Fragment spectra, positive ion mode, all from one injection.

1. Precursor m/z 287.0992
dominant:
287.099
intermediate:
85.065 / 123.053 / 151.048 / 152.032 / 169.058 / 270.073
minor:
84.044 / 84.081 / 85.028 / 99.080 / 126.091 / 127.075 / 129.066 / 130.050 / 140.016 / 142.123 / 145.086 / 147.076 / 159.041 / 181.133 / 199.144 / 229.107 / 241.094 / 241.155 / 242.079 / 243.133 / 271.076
Main product ions: 270.073 C13H13NNaO4+, 152.032 C5H7NNaO3+, 123.053 C4H8N2NaO+. Best structure, with high confidence: Phenylacetylglutamine, NC(=O)CCC(NC(=O)Cc1ccccc1)C(=O)O (C13H16N2O4, [M+Na]+). Class: Carboxylic acids and derivatives. (p = 0.91). Observed at 1.5 min.
Ranked candidates for C13H16N2O4 [M+Na]+: Phenylacetylglutamine, NC(=O)CCC(NC(=O)Cc1ccccc1)C(=O)O: 0.91; other: 0.09

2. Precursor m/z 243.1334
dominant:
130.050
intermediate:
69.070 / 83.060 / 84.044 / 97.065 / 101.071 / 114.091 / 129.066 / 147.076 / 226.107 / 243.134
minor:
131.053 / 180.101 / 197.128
Likely formula C11H18N2O4 ([M+H]+, ion C11H19N2O4+). Class: Carboxylic acids and derivatives. (p = 0.74). Observed at 1.5 min.

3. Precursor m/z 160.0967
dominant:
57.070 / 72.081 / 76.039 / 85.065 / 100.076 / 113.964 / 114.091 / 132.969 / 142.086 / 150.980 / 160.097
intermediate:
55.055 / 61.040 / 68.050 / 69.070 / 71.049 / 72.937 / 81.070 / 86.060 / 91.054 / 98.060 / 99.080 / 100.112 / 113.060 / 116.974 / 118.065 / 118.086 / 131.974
Fragment formulas: 142.086 C7H12NO2+, 114.091 C6H12NO+, 100.076 C5H10NO+, 76.039 C2H6NO2+, 72.081 C4H10N+, 57.070 C4H9+. Likely formula C7H13NO3 ([M+H]+, ion C7H14NO3+). (p = 0.96). Observed at 1.5 min.
Ranked candidates for C7H13NO3 [M+H]+: Gly-C5:0, CCCCC(=O)NCC(=O)O: 0.08; Isovalerylglycine, CC(C)CC(=O)NCC(=O)O: 0.04; 2-methylbutyrylglycine, CCC(C)C(=O)NCC(=O)O: 0.03; other: 0.85

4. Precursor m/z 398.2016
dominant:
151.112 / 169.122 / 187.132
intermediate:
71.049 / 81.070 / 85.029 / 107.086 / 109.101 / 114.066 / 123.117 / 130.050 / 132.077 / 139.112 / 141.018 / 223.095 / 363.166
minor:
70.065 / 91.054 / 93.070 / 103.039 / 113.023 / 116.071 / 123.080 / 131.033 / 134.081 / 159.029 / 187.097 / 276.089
Assigned ions: 187.132 C10H19O3+, 169.122 C10H17O2+, 151.112 C10H15O+, 141.018 C6H5O4+. Likely formula C16H28O10 ([M+NH4]+, ion C16H32NO10+). (p = 0.97). Observed at 1.6 min.

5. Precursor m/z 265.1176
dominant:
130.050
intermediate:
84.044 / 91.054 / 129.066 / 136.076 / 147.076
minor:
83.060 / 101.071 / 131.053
Neutral losses: C5H7NO3 (pyroglutamic acid) to 136.076. Neutral formula C13H16N2O4 ([M+H]+); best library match Phenylacetylglutamine, SMILES NC(=O)CCC(NC(=O)Cc1ccccc1)C(=O)O. Isomers are not excluded. Class: Organic acids and derivatives > Carboxylic acids and derivatives. Observed at 1.6 min.

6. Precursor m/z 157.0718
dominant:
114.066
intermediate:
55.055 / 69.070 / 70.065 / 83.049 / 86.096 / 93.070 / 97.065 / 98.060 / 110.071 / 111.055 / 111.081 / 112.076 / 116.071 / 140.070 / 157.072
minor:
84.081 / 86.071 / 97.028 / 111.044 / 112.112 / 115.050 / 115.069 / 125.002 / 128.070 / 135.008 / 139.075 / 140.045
Composition C5H9N4O2+; not identified further. (p = 1.00). Observed at 1.6 min.

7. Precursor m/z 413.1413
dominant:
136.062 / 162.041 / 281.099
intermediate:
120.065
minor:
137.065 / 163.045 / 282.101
Diagnostic: 136.062 protonated adenine. N6-Threonylcarbamoyladenosine, C15H20N6O8, [M+H]+, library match (level 2). SMILES CC(O)C(NC(=O)Nc1ncnc2c1ncn2C1OC(CO)C(O)C1O)C(=O)O. (Nucleosides, nucleotides, and analogues / Purine nucleosides). Observed at 1.7 min.

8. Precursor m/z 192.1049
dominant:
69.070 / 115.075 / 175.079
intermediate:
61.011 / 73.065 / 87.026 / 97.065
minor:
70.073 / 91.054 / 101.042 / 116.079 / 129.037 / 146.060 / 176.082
Main product ions: 175.079 C8H15O2S+, 115.075 C6H11O2+, 97.065 C6H9O+, 69.070 C5H9+. Composition C8H18NO2S+; not identified further. (p = 1.00). Observed at 1.7 min.

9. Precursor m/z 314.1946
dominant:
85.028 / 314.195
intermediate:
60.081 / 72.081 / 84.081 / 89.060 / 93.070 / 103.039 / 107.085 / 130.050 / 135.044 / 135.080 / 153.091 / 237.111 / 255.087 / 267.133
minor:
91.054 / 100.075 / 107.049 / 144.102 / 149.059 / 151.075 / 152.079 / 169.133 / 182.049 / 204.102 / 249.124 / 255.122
Fragment formulas: 93.070 C7H9+, 85.028 C4H5O2+, 60.081 C3H10N+. acylcarnitine; CAR 9:2;O; C16H27NO5; [M+H]+. The places of the oxygens and of any double bond are not determined. Observed at 1.7 min.

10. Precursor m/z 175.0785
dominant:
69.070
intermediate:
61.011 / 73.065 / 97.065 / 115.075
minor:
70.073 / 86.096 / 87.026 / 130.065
Assigned ions: 115.075 C6H11O2+, 97.065 C6H9O+, 87.026 C4H7S+, 73.065 C4H9O+, 69.070 C5H9+, 61.011 C2H5S+. Composition C8H15O2S+; not identified further. (p = 0.94). Observed at 1.7 min.

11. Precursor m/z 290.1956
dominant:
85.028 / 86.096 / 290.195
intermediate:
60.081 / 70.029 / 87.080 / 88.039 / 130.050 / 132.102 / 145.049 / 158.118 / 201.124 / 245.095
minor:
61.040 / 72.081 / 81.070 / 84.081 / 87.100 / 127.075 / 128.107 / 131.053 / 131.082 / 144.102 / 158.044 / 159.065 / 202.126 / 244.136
Peaks explained: 86.096 C5H12N+, 85.028 C4H5O2+. [M+H]+ of CAR 7:0;O, C14H27NO5 (rule-based lipid annotation). Observed at 1.7 min.

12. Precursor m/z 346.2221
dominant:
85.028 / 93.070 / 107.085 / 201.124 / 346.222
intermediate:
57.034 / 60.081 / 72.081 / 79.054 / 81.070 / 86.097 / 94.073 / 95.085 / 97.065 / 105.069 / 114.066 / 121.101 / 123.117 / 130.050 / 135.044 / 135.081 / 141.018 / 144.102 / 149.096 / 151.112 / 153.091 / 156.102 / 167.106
Peaks explained: 93.070 C7H9+, 85.028 C4H5O2+. Lipid: CAR 10:1;O2 (C17H31NO6, [M+H]+). Observed at 1.7 min.

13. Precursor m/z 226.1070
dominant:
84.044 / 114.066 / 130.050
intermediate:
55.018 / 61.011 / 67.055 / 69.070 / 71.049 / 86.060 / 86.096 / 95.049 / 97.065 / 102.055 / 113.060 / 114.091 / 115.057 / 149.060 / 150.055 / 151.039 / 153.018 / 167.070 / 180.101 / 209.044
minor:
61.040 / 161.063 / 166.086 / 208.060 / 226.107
Assigned ions: 130.050 C5H8NO3+, 114.091 C6H12NO+, 113.060 C6H9O2+, 84.044 C4H6NO+. Composition C11H16NO4+; not identified further. Class: Carboxylic acids and derivatives. (p = 0.99). Observed at 1.7 min.

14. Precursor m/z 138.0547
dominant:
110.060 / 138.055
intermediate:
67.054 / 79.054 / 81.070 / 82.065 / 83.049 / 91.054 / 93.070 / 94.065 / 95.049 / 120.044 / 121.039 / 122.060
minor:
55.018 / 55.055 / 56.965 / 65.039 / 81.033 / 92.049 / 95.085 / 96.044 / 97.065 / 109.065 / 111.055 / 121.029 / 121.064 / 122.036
Assigned ions: 120.044 C7H6NO+, 110.060 C6H8NO+, 95.049 C6H7O+, 83.049 C5H7O+. Composition C7H8NO2+; not identified further. (p = 0.98). Observed at 1.7 min.

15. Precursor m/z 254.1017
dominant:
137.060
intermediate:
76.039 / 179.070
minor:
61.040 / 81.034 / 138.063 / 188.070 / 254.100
Main product ions: 179.070 C10H11O3+, 137.060 C8H9O2+, 76.039 C2H6NO2+. Likely formula C12H15NO5 ([M+H]+, ion C12H16NO5+). Class: Carboxylic acids and derivatives. (p = 0.96). Observed at 1.8 min.
Ranked candidates for C12H15NO5 [M+H]+: 2-[3-(4-hydroxy-3-methoxyphenyl)propanoylamino]acetic acid, COc1cc(CCC(=O)NCC(=O)O)ccc1O (in silico): 0.15; other: 0.85

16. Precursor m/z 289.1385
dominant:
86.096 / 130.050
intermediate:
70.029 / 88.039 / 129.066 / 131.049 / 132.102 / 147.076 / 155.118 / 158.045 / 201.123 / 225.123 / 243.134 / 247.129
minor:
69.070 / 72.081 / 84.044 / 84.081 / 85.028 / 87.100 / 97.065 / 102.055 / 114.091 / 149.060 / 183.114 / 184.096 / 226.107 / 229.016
Fragments: 132.102 C6H14NO2+, 130.050 C5H8NO3+, 86.096 C5H12N+. Likely formula C12H20N2O6 ([M+H]+, ion C12H21N2O6+). Class: Carboxylic acids and derivatives. (p = 0.99). Observed at 1.8 min.

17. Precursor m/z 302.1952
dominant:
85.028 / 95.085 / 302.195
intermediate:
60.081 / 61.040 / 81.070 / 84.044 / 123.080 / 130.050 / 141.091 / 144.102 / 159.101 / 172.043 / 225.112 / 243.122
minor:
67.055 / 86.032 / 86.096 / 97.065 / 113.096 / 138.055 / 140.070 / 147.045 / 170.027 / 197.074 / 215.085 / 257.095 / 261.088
Fragments: 123.080 C8H11O+, 95.085 C7H11+, 85.028 C4H5O2+. [M+H]+ of CAR 8:1;O, C15H27NO5 (rule-based lipid annotation). The places of the oxygens and of any double bond are not determined. Observed at 1.8 min.

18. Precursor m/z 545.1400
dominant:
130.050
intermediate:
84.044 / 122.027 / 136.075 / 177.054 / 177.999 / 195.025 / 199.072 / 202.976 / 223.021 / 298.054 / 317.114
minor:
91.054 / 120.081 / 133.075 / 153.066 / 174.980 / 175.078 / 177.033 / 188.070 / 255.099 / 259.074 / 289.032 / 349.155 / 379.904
Fragment formulas: 202.976 C5H3N2O5S+, 199.072 C8H11N2O4+, 177.054 C10H9O3+, 130.050 C5H8NO3+, 122.027 C3H8NO2S+, 84.044 C4H6NO+. Likely formula C21H28N4O9S2 ([M+H]+, ion C21H29N4O9S2+). Class: Carboxylic acids and derivatives. (p = 0.95). Observed at 1.8 min.
Ranked candidates for C21H28N4O9S2 [M+H]+: NC(CSSCC(NC(=O)CCC(NC(=O)Cc1ccccc1)C(=O)O)C(=O)NCC(=O)O)C(=O)O (in silico): 0.20; other: 0.80

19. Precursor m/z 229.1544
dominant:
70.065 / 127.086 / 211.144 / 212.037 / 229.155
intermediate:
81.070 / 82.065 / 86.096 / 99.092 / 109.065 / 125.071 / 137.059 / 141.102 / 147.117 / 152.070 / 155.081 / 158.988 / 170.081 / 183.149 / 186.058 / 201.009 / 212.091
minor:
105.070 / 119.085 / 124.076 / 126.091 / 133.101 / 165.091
Likely formula C11H20N2O3 ([M+H]+, ion C11H21N2O3+). Class: Carboxylic acids and derivatives. (p = 0.95). Observed at 1.8 min.

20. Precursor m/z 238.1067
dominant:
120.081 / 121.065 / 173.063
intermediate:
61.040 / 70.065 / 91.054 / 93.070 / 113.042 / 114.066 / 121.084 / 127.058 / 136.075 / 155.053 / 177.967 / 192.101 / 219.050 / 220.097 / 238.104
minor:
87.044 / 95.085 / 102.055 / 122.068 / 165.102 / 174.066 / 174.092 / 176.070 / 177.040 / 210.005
Main product ions: 121.065 C8H9O+, 120.081 C8H10N+. Likely formula C12H15NO4 ([M+H]+, ion C12H16NO4+). (p = 0.93). Observed at 1.8 min.
Ranked candidates for C12H15NO4 [M+H]+: phenylacetylthreonine, CC(O)C(NC(=O)Cc1ccccc1)C(=O)O: 0.19; other: 0.81

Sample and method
Species: Homo sapiens
Instrument: Q Exactive
Preparation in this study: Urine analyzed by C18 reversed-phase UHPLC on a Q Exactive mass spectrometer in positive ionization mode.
Run details: clinical group: type 1 diabetes; material: urine; method: C18 RP-UHPLC positive mode, Q Exactive
Study: SEED Grants - - Urine
